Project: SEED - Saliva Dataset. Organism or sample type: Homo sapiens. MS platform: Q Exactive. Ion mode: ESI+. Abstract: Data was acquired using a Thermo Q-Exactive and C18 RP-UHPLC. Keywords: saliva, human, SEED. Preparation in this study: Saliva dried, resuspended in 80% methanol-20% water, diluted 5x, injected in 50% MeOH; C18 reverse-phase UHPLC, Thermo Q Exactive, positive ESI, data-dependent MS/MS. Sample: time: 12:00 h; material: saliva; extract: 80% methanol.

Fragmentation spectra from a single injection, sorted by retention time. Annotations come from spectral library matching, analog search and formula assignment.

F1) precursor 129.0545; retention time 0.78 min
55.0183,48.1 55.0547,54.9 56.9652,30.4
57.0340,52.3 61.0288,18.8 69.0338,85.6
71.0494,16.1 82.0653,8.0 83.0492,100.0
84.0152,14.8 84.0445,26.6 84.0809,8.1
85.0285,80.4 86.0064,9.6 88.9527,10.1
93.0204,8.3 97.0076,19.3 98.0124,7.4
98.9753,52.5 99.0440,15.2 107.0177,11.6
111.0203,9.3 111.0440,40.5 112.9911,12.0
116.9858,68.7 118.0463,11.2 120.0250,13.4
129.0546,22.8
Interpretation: Ion formula C6H9O3+; adduct and structure open.
Assigned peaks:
- 55.0183: C3H3O+ (C3H6O2 lost)
- 55.0547: C4H7+ (C2H2O3 lost)
- 57.0340: C3H5O+ (C3H4O2 lost)
- 61.0288: C2H5O2+ (C4H4O lost)
- 69.0338: C4H5O+ (C2H4O2 lost)
- 71.0494: C4H7O+ (C2H2O2 lost)
- 83.0492: C5H7O+ (CH2O2 lost)
- 85.0285: C4H5O2+ (C2H4O lost)
- 99.0440: C5H7O2+ (CH2O lost)
- 111.0440: C6H7O2+ (H2O lost)
- 129.0546: C6H9O3+ (precursor)

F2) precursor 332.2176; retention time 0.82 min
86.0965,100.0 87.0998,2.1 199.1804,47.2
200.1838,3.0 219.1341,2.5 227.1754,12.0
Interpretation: Ion C15H30N3O5+, likely [M+H]+ of C15H29N3O5; structure open. Likely class: Polypeptides.
Assigned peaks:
- 86.0965: C5H12N+
- 199.1804: C11H23N2O+ (C4H7NO4 lost)
- 227.1754: C12H23N2O2+ (C3H7NO3 lost)

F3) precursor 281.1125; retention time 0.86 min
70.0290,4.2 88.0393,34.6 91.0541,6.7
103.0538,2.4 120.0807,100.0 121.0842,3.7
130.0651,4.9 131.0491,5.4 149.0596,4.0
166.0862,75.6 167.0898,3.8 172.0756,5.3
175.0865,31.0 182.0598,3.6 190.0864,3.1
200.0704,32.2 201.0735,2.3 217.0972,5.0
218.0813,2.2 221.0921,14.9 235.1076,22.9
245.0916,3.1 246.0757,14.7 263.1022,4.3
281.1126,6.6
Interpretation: C13H16N2O5, seen as [M+H]+. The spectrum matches Asp-Phe, NC(CC(=O)O)C(=O)NC(Cc1ccccc1)C(=O)O (MSI level 2). Isomers are not excluded.
Assigned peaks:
- 70.0290: C3H4NO+
- 88.0393: C3H6NO2+ (C10H11NO3 lost)
- 91.0541: C7H7+ benzyl/tropylium
- 103.0538: C8H7+ (C5H10N2O5 lost)
- 120.0807: C8H10N+ phenylalanine immonium
- 130.0651: C9H8N+ (C4H9NO5 lost)
- 131.0491: C9H7O+ (C4H10N2O4 lost)
- 149.0596: C9H9O2+ (*C(Cc1ccccc1)C(=O)O)
- 166.0862: C9H12NO2+ (*NC(Cc1ccccc1)C(=O)O)
- 172.0756: C11H10NO+ (C2H7NO4 lost)
- 175.0865: C10H11N2O+ (C3H6O4 lost)
- 182.0598: C12H8NO+ (CH9NO4 lost)
- 190.0864: C11H12NO2+ (C2H5NO3 lost)
- 200.0704: C12H10NO2+ (CH7NO3 lost)
- 217.0972: C12H13N2O2+ (CH2O2 + H2O lost)
- 218.0813: C12H12NO3+ (CH5NO2 lost)
- 221.0921: C11H13N2O3+ (*C(N)C(=O)NC(Cc1ccccc1)C(=O)O)
- 235.1076: C12H15N2O3+ (CH2O2 lost)
- 245.0916: C13H13N2O3+ (2 H2O lost)
- 246.0757: C13H12NO4+ (H2O + NH3 lost)
- 263.1022: C13H15N2O4+ (H2O lost)
- 281.1126: C13H17N2O5+ (precursor)

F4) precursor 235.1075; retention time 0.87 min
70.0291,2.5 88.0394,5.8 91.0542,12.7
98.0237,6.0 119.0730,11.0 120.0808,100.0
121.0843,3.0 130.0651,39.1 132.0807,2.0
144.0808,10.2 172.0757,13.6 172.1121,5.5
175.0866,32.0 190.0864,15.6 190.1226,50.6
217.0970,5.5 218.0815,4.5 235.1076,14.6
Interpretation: Ion formula C12H15N2O3+; adduct and structure open. Likely class: Carboxylic acids and derivatives. Possibly formed in the source. Possibly an in-source product of F3.
Assigned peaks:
- 88.0394: C3H6NO2+ (C9H9NO lost)
- 91.0542: C7H7+ (C5H8N2O3 lost)
- 98.0237: C4H4NO2+ (C8H11NO lost)
- 119.0730: C8H9N+•
- 120.0808: C8H10N+ (C4H5NO3 lost)
- 130.0651: C9H8N+ (C3H7NO3 lost)
- 144.0808: C10H10N+ (C2H5NO3 lost)
- 172.0757: C11H10NO+ (CH5NO2 lost)
- 175.0866: C10H11N2O+ (C2H4O2 lost)
- 190.0864: C11H12NO2+ (CH3NO lost)
- 217.0970: C12H13N2O2+ (H2O lost)
- 218.0815: C12H12NO3+ (NH3 lost)
- 235.1076: C12H15N2O3+ (precursor)

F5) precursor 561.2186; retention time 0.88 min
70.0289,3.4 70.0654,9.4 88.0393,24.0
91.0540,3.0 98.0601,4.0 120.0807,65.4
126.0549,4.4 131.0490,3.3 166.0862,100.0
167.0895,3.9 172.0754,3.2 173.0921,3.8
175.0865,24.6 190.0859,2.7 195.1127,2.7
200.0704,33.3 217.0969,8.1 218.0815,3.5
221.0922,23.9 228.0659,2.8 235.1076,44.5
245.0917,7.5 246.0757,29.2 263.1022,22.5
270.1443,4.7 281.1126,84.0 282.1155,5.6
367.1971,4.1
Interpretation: Ion formula C26H33N4O10+; adduct and structure open. Likely class: Carboxylic acids and derivatives.
Assigned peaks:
- 70.0654: C4H8N+
- 88.0393: C3H6NO2+
- 98.0601: C5H8NO+
- 120.0807: C8H10N+
- 126.0549: C6H8NO2+
- 166.0862: C9H12NO2+
- 175.0865: C10H11N2O+
- 200.0704: C12H10NO2+
- 217.0969: C12H13N2O2+
- 221.0922: C11H13N2O3+
- 235.1076: C12H15N2O3+
- 245.0917: C13H13N2O3+
- 246.0757: C13H12NO4+
- 263.1022: C13H15N2O4+
- 270.1443: C12H20N3O4+
- 281.1126: C13H17N2O5+

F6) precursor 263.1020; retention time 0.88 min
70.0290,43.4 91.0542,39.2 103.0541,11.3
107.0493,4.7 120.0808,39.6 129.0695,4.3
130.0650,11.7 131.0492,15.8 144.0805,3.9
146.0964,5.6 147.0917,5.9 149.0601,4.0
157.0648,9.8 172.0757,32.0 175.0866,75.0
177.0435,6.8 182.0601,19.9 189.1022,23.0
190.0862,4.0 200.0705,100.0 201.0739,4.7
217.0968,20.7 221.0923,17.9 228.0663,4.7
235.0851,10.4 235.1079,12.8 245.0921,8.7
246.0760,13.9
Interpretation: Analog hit: Aspartame | COC(=O)C(Cc1ccccc1)N=C(O)C(N)CC(=O)O | [M+H-H2O]+ | delta -14.0157 | -CH2. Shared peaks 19, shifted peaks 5. That gives C13H15N2O4+. The link is tentative. May be an in-source fragment of F5.
Assigned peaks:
- 70.0290: C3H4NO+ (C10H11NO3 lost)
- 91.0542: C7H7+ (C6H8N2O4 lost)
- 103.0541: C8H7+ (C5H8N2O4 lost)
- 107.0493: C7H7O+ (C6H8N2O3 lost)
- 120.0808: C8H10N+ (C5H5NO4 lost)
- 129.0695: C10H9+ (C3H6N2O4 lost)
- 130.0650: C9H8N+ (C4H7NO4 lost)
- 131.0492: C9H7O+ (C4H8N2O3 lost)
- 144.0805: C10H10N+ (C3H5NO4 lost)
- 146.0964: C10H12N+ (C3H3NO4 lost)
- 147.0917: C9H11N2+ (C4H4O4 lost)
- 149.0601: C9H9O2+ (C4H6N2O2 lost)
- 157.0648: C11H9O+ (C2H6N2O3 lost)
- 172.0757: C11H10NO+ (C2H5NO3 lost)
- 175.0866: C10H11N2O+ (C3H4O3 lost)
- 182.0601: C12H8NO+ (CH7NO3 lost)
- 189.1022: C11H13N2O+ (C2H2O3 lost)
- 200.0705: C12H10NO2+ (CH5NO2 lost)
- 217.0968: C12H13N2O2+ (CH2O2 lost)
- 221.0923: C11H13N2O3+ (C2H2O lost)
- 228.0663: C13H10NO3+ (H2O + NH3 lost)
- 235.1079: C12H15N2O3+ (CO lost)
- 245.0921: C13H13N2O3+ (H2O lost)
- 246.0760: C13H12NO4+ (NH3 lost)

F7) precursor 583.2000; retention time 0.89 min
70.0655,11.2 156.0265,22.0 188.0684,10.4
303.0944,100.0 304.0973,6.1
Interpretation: Ion formula C26H32N4NaO10+; adduct and structure open. This ion alone may not settle the call.
Assigned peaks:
- 70.0655: C4H8N+
- 156.0265: C4H7NNaO4+
- 188.0684: C9H11NNaO2+

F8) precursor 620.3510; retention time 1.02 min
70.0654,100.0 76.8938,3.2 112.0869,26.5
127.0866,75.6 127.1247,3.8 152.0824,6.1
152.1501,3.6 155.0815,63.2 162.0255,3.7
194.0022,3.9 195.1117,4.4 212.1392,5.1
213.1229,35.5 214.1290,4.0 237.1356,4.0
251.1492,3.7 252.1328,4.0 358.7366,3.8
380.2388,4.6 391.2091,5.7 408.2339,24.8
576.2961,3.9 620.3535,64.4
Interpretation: Ion C28H46N9O7+, likely [M+H]+ of C28H45N9O7; structure open.
Possible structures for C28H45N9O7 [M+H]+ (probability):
- NCC(=O)N1CCCC1C(=O)NC(CCCN=C(N)N)C(=O)N1CCCC1C(=O)N1CCCC1C(=O)N1CCCC1C(=O)O 36%
- none of these 64%
Assigned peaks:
- 70.0654: C4H8N+
- 112.0869: C5H10N3+
- 127.0866: C6H11N2O+
- 152.0824: C7H10N3O+
- 155.0815: C7H11N2O2+
- 212.1392: C10H18N3O2+
- 213.1229: C10H17N2O3+
- 391.2091: C18H27N6O4+
- 408.2339: C18H30N7O4+
- 620.3535: C28H46N9O7+ (precursor)
